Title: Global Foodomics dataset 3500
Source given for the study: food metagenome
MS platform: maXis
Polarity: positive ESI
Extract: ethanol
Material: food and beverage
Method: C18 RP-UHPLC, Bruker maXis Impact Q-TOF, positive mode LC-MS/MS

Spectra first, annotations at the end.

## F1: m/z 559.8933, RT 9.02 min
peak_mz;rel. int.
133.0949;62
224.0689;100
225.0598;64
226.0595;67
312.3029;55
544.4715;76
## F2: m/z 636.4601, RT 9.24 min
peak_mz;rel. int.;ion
104.1080;5;
184.0734;100;C5H15NO4P+
185.0759;10;
283.2635;23;C18H35O2+
284.2712;5;
311.2930;16;C20H39O2+
633.4608;5;
636.4514;6;
## F3: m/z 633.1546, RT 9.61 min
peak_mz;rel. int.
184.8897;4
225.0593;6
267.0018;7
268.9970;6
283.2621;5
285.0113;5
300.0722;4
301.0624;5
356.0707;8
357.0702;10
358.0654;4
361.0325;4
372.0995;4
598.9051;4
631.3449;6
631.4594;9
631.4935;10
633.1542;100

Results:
F1 (559.8933): No confident match or formula.
F2 (636.4601): Level 3: PC 25:0 | C33H66NO8P | [M+H]+.
F3 (633.1546): Not annotated.
